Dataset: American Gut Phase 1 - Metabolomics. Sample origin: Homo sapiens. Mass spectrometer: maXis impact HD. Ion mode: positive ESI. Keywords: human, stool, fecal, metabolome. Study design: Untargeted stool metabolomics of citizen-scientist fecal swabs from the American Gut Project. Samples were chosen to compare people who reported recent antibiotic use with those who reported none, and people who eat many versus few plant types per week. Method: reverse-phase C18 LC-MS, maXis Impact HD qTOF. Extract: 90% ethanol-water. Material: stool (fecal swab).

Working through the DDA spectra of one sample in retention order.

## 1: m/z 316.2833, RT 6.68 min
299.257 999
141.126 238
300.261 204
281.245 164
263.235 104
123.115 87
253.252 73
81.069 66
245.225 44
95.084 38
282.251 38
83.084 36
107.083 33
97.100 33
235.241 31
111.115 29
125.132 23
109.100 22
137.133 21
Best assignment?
The ion is C18H38NO3+. Likely class: Fatty Acyls.
Annotated peaks: 81.069 C6H9+; 123.115 C9H15+; 141.126 C9H17O+; 245.225 C18H29+; 253.252 C17H33O+; 263.235 C18H31O+; 281.245 C18H33O2+; 299.257 C18H35O3+

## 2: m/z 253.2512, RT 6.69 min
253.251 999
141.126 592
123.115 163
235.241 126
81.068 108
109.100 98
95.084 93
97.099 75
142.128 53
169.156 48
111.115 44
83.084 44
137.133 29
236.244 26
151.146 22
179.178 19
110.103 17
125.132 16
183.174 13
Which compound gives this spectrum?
The ion is C17H33O+.
Annotated peaks: 81.068 C6H9+; 83.084 C6H11+; 95.084 C7H11+; 97.099 C7H13+; 109.100 C8H13+; 111.115 C8H15+; 123.115 C9H15+; 137.133 C10H17+; 141.126 C9H17O+; 169.156 C11H21O+; 235.241 C17H31+; 253.251 C17H33O+ precursor

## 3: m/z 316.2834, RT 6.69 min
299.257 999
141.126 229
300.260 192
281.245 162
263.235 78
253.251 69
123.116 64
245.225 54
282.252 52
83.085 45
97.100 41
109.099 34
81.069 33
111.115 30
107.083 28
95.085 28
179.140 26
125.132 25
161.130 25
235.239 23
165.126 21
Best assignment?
The ion is C18H38NO3+. Likely class: Fatty Acyls.
Annotated peaks: 83.085 C6H11+; 97.100 C7H13+; 123.116 C9H15+; 141.126 C9H17O+; 245.225 C18H29+; 253.251 C17H33O+; 263.235 C18H31O+; 281.245 C18H33O2+; 299.257 C18H35O3+

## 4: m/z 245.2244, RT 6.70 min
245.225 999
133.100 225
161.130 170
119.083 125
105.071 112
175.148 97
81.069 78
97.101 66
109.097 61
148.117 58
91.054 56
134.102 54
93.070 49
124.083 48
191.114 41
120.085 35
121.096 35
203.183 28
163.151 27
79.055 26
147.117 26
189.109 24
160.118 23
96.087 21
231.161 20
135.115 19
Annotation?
The ion is C18H29+.
Annotated peaks: 79.055 C6H7+; 81.069 C6H9+; 91.054 C7H7+; 93.070 C7H9+; 97.101 C7H13+; 119.083 C9H11+; 133.100 C10H13+; 135.115 C10H15+; 147.117 C11H15+; 161.130 C12H17+; 175.148 C13H19+; 245.225 C18H29+ precursor

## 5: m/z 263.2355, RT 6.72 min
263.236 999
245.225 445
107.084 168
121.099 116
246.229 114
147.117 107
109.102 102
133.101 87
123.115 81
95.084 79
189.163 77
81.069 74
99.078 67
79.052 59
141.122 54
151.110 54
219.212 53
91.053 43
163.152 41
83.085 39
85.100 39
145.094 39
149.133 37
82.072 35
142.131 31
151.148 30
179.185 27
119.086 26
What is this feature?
The ion is C18H31O+.
Annotated peaks: 79.052 C6H7+; 81.069 C6H9+; 83.085 C6H11+; 85.100 C6H13+; 91.053 C7H7+; 95.084 C7H11+; 99.078 C6H11O+; 107.084 C8H11+; 121.099 C9H13+; 123.115 C9H15+; 133.101 C10H13+; 147.117 C11H15+; 149.133 C11H17+; 151.110 C10H15O+; 151.148 C11H19+; 189.163 C14H21+; 245.225 C18H29+; 263.236 C18H31O+ precursor

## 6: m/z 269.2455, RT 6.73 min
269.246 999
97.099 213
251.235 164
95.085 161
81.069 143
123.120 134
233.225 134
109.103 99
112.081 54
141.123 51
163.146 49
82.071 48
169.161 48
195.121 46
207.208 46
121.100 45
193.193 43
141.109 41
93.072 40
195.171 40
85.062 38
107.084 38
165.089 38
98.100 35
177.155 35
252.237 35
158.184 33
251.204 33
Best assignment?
The ion is C17H33O2+.
Annotated peaks: 81.069 C6H9+; 85.062 C5H9O+; 95.085 C7H11+; 97.099 C7H13+; 107.084 C8H11+; 121.100 C9H13+; 193.193 C14H25+; 195.171 C13H23O+; 207.208 C15H27+; 233.225 C17H29+; 251.235 C17H31O+; 269.246 C17H33O2+ precursor

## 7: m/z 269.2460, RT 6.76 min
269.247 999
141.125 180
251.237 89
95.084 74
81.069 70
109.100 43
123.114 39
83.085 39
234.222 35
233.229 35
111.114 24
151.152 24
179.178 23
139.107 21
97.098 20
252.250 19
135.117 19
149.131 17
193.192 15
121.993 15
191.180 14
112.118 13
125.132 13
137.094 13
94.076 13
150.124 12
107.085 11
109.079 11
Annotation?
The ion is C17H33O2+.
Annotated peaks: 81.069 C6H9+; 83.085 C6H11+; 95.084 C7H11+; 97.098 C7H13+; 107.085 C8H11+; 109.100 C8H13+; 111.114 C8H15+; 123.114 C9H15+; 125.132 C9H17+; 135.117 C10H15+; 137.094 C9H13O+; 141.125 C9H17O+; 179.178 C13H23+; 191.180 C14H23+; 193.192 C14H25+; 251.237 C17H31O+; 269.247 C17H33O2+ precursor

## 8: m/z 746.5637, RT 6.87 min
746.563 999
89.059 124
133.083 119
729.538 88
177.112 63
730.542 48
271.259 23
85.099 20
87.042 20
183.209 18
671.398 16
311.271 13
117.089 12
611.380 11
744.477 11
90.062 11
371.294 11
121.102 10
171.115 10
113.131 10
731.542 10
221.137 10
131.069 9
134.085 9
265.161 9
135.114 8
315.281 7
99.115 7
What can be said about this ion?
C37H80NO13+; most likely C37H76O13 as [M+NH4]+. No structure assigned. Likely class: Organooxygen compounds.
Possible structures for C37H76O13 [M+NH4]+ (probability): CCCCCCCCCCCCCOCCOCCOCCOCCOCCOCCOCCOCCOCCOCCOCCOCCO, p=0.34; CC(C)CCCCCCCCCCOCCOCCOCCOCCOCCOCCOCCOCCOCCOCCOCCOCCO, p=0.06; other, p=0.60
Annotated peaks: 85.099 C6H13+; 87.042 C4H7O2+; 89.059 C4H9O2+; 99.115 C7H15+; 113.131 C8H17+; 117.089 C6H13O2+; 131.069 C6H11O3+; 133.083 C6H13O3+; 171.115 C13H15+; 177.112 C8H17O4+; 183.209 C13H27+; 221.137 C10H21O5+; 265.161 C12H25O6+; 271.259 C17H35O2+; 311.271 C23H35+; 371.294 C25H39O2+; 746.563 C37H80NO13+ precursor

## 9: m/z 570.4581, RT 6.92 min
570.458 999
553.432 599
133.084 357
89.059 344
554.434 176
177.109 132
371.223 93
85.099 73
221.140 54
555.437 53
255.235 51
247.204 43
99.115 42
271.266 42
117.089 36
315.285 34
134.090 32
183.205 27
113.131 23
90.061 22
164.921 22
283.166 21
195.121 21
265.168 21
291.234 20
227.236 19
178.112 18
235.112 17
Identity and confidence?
C29H64NO9+; most likely C29H60O9 as [M+NH4]+. No structure assigned. Likely class: Organooxygen compounds.
Possible structures for C29H60O9 [M+NH4]+ (probability): CCCCCCCCCCCCCOCCOCCOCCOCCOCCOCCOCCOCCO, p=0.33; CC(C)CCCCCCCCCCOCCOCCOCCOCCOCCOCCOCCOCCO, p=0.07; other, p=0.60
Annotated peaks: 85.099 C6H13+; 89.059 C4H9O2+; 99.115 C7H15+; 117.089 C6H13O2+; 133.084 C6H13O3+; 177.109 C8H17O4+; 247.204 C17H27O+; 371.223 C16H35O9+; 553.432 C29H61O9+; 570.458 C29H64NO9+ precursor

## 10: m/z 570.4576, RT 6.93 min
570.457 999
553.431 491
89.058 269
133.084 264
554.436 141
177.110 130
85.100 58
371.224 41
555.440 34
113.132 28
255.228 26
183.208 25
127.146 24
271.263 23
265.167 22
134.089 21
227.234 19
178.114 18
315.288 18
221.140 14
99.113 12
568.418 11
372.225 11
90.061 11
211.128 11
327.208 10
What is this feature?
C29H64NO9+; most likely C29H60O9 as [M+NH4]+. No structure assigned. Likely class: Organooxygen compounds.
Possible structures for C29H60O9 [M+NH4]+ (probability): CCCCCCCCCCCCCOCCOCCOCCOCCOCCOCCOCCOCCO, p=0.33; CC(C)CCCCCCCCCCOCCOCCOCCOCCOCCOCCOCCOCCO, p=0.07; other, p=0.60
Annotated peaks: 85.100 C6H13+; 89.058 C4H9O2+; 113.132 C8H17+; 127.146 C9H19+; 133.084 C6H13O3+; 177.110 C8H17O4+; 183.208 C13H27+; 255.228 C16H31O2+; 271.263 C17H35O2+; 371.224 C16H35O9+; 553.431 C29H61O9+; 570.457 C29H64NO9+ precursor

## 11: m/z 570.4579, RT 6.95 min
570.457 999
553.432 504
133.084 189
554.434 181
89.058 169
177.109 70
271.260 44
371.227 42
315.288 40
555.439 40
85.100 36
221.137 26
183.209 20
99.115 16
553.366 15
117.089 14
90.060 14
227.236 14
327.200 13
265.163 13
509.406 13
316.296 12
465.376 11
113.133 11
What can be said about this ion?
C29H64NO9+; most likely C29H60O9 as [M+NH4]+. No structure assigned. Likely class: Organooxygen compounds.
Possible structures for C29H60O9 [M+NH4]+ (probability): CCCCCCCCCCCCCOCCOCCOCCOCCOCCOCCOCCOCCO, p=0.33; CC(C)CCCCCCCCCCOCCOCCOCCOCCOCCOCCOCCOCCO, p=0.07; other, p=0.60
Annotated peaks: 85.100 C6H13+; 89.058 C4H9O2+; 133.084 C6H13O3+; 177.109 C8H17O4+; 183.209 C13H27+; 221.137 C10H21O5+; 271.260 C17H35O2+; 371.227 C16H35O9+; 553.432 C29H61O9+; 570.457 C29H64NO9+ precursor

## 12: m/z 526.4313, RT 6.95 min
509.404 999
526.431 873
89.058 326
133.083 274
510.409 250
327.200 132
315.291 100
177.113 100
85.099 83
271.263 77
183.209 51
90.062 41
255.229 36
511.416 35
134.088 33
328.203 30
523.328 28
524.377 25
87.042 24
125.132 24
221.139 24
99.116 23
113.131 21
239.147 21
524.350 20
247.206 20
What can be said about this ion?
C27H60NO8+; most likely C27H56O8 as [M+NH4]+. No structure assigned. Likely class: Organooxygen compounds.
Possible structures for C27H56O8 [M+NH4]+ (probability): CCCCCCCCCCCCCOCCOCCOCCOCCOCCOCCOCCO, p=0.23; CC(C)CCCCCCCCCCOCCOCCOCCOCCOCCOCCOCCO, p=0.16; other, p=0.61
Annotated peaks: 85.099 C6H13+; 183.209 C13H27+; 271.263 C17H35O2+; 327.200 C14H31O8+; 509.404 C27H57O8+; 526.431 C27H60NO8+ precursor

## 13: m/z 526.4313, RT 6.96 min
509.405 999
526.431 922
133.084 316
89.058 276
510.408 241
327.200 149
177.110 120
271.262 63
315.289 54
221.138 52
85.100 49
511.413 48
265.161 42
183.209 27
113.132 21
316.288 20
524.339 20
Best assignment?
C27H60NO8+; most likely C27H56O8 as [M+NH4]+. No structure assigned. Likely class: Organooxygen compounds.
Possible structures for C27H56O8 [M+NH4]+ (probability): CCCCCCCCCCCCCOCCOCCOCCOCCOCCOCCOCCO, p=0.23; CC(C)CCCCCCCCCCOCCOCCOCCOCCOCCOCCOCCO, p=0.16; other, p=0.61
Annotated peaks: 85.100 C6H13+; 265.161 C12H25O6+; 271.262 C17H35O2+; 327.200 C14H31O8+; 509.405 C27H57O8+; 526.431 C27H60NO8+ precursor

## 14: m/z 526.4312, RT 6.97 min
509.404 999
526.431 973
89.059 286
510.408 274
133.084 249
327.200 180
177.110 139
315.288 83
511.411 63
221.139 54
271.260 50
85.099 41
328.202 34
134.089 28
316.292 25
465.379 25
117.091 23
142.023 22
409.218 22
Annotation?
C27H60NO8+; most likely C27H56O8 as [M+NH4]+. No structure assigned. Likely class: Organooxygen compounds.
Possible structures for C27H56O8 [M+NH4]+ (probability): CCCCCCCCCCCCCOCCOCCOCCOCCOCCOCCOCCO, p=0.23; CC(C)CCCCCCCCCCOCCOCCOCCOCCOCCOCCOCCO, p=0.16; other, p=0.61
Annotated peaks: 85.099 C6H13+; 271.260 C17H35O2+; 327.200 C14H31O8+; 509.404 C27H57O8+; 526.431 C27H60NO8+ precursor

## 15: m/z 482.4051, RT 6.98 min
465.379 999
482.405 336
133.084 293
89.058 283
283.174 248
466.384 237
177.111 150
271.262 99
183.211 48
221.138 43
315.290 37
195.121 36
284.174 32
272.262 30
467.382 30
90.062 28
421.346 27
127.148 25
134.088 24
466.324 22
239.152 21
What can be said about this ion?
C25H56NO7+; most likely C25H52O7 as [M+NH4]+. No structure assigned. Likely class: Organooxygen compounds.
Possible structures for C25H52O7 [M+NH4]+ (probability): CCCCCCCCCCCCCOCCOCCOCCOCCOCCOCCO, p=0.33; CC(C)CCCCCCCCCCOCCOCCOCCOCCOCCOCCO, p=0.15; other, p=0.52
Annotated peaks: 183.211 C13H27+; 283.174 C12H27O7+; 465.379 C25H53O7+; 482.405 C25H56NO7+ precursor

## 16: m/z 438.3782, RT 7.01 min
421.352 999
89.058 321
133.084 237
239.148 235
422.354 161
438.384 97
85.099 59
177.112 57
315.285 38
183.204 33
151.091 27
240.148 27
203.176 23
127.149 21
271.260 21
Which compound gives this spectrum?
C23H52NO6+; most likely C23H48O6 as [M+NH4]+. No structure assigned. Likely class: Organooxygen compounds.
Possible structures for C23H48O6 [M+NH4]+ (probability): 2-[2-[2-[2-(2-tridecoxyethoxy)ethoxy]ethoxy]ethoxy]ethanol, CCCCCCCCCCCCCOCCOCCOCCOCCOCCO, p=0.37; CCCCCCCCCCC(C)COCCOCCOCCOCCOCCO (in silico), p=0.03; other, p=0.60
Annotated peaks: 85.099 C6H13+; 239.148 C10H23O6+; 421.352 C23H49O6+

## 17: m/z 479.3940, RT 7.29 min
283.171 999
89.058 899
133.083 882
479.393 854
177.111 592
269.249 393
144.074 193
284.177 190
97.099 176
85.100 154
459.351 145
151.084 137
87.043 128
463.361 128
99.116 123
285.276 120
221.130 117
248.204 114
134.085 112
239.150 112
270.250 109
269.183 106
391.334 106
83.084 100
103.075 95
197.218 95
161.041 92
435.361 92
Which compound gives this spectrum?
C26H55O7+; most likely C26H54O7 as [M+H]+. No structure assigned. Likely class: Organooxygen compounds.
Possible structures for C26H54O7 [M+H]+ (probability): 3,6,9,12,15,18-Hexaoxadotriacontan-1-ol, CCCCCCCCCCCCCCOCCOCCOCCOCCOCCOCCO, p=0.47; other, p=0.53
Annotated peaks: 83.084 C6H11+; 85.100 C6H13+; 87.043 C4H7O2+; 97.099 C7H13+; 99.116 C7H15+; 103.075 C5H11O2+; 283.171 C12H27O7+; 285.276 C18H37O2+; 391.334 C22H47O5+; 435.361 C24H51O6+; 463.361 C25H51O7+; 479.393 C26H55O7+ precursor

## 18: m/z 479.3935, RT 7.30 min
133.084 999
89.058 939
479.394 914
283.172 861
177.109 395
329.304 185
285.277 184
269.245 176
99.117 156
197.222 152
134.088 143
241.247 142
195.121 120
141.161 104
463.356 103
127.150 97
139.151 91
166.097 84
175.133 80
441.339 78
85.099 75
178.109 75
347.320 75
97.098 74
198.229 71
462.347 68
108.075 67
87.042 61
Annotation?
C26H55O7+; most likely C26H54O7 as [M+H]+. No structure assigned. Likely class: Organooxygen compounds.
Possible structures for C26H54O7 [M+H]+ (probability): 3,6,9,12,15,18-Hexaoxadotriacontan-1-ol, CCCCCCCCCCCCCCOCCOCCOCCOCCOCCOCCO, p=0.47; other, p=0.53
Annotated peaks: 85.099 C6H13+; 87.042 C4H7O2+; 99.117 C7H15+; 141.161 C10H21+; 175.133 C9H19O3+; 195.121 C8H19O5+; 197.222 C14H29+; 283.172 C12H27O7+; 285.277 C18H37O2+; 329.304 C20H41O3+; 463.356 C25H51O7+; 479.394 C26H55O7+ precursor

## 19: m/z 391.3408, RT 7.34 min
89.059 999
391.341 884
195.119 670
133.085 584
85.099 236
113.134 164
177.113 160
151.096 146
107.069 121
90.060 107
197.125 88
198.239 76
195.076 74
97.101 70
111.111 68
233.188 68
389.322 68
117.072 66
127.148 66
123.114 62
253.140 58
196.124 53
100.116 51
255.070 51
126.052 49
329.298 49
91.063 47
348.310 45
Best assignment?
C22H47O5+; most likely C22H46O5 as [M+H]+. No structure assigned. Likely class: Organooxygen compounds.
Possible structures for C22H46O5 [M+H]+ (probability): 2-[2-[2-(2-tetradecoxyethoxy)ethoxy]ethoxy]ethanol, CCCCCCCCCCCCCCOCCOCCOCCOCCO, p=0.48; other, p=0.52
Annotated peaks: 85.099 C6H13+; 97.101 C7H13+; 107.069 C4H11O3+; 123.114 C9H15+; 127.148 C9H19+; 151.096 C6H15O4+; 195.119 C8H19O5+; 391.341 C22H47O5+ precursor

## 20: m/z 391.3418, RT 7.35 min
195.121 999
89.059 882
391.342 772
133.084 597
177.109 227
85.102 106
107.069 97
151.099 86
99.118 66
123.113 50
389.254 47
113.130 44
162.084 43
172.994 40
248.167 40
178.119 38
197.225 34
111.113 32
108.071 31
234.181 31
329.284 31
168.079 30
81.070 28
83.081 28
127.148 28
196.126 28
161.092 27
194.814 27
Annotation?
The ion is C22H47O5+. Likely class: Organooxygen compounds.
Annotated peaks: 85.102 C6H13+; 107.069 C4H11O3+; 113.130 C8H17+; 195.121 C8H19O5+

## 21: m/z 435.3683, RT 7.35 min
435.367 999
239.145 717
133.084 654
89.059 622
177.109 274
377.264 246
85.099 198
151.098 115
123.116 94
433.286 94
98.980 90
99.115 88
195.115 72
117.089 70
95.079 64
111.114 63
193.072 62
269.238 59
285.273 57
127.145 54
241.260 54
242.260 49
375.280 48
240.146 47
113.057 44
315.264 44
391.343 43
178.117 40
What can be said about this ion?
C24H51O6+; most likely C24H50O6 as [M+H]+. No structure assigned. Likely class: Organooxygen compounds.
Possible structures for C24H50O6 [M+H]+ (probability): CCCCCCCCCCCCCCOCCOCCOCCOCCOCCO, p=0.47; other, p=0.53
Annotated peaks: 85.099 C6H13+; 99.115 C7H15+; 117.089 C6H13O2+; 123.116 C9H15+; 177.109 C8H17O4+; 239.145 C10H23O6+; 285.273 C18H37O2+; 435.367 C24H51O6+ precursor

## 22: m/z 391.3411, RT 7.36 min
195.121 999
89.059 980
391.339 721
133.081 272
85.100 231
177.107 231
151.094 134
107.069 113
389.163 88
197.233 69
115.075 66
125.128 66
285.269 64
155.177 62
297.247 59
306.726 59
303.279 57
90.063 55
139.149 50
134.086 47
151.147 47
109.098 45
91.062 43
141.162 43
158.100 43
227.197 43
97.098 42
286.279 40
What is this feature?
C22H47O5+; most likely C22H46O5 as [M+H]+. No structure assigned. Likely class: Organooxygen compounds.
Possible structures for C22H46O5 [M+H]+ (probability): 2-[2-[2-(2-tetradecoxyethoxy)ethoxy]ethoxy]ethanol, CCCCCCCCCCCCCCOCCOCCOCCOCCO, p=0.48; other, p=0.52
Annotated peaks: 85.100 C6H13+; 107.069 C4H11O3+; 115.075 C6H11O2+; 141.162 C10H21+; 151.094 C6H15O4+; 151.147 C11H19+; 155.177 C11H23+; 195.121 C8H19O5+; 391.339 C22H47O5+ precursor
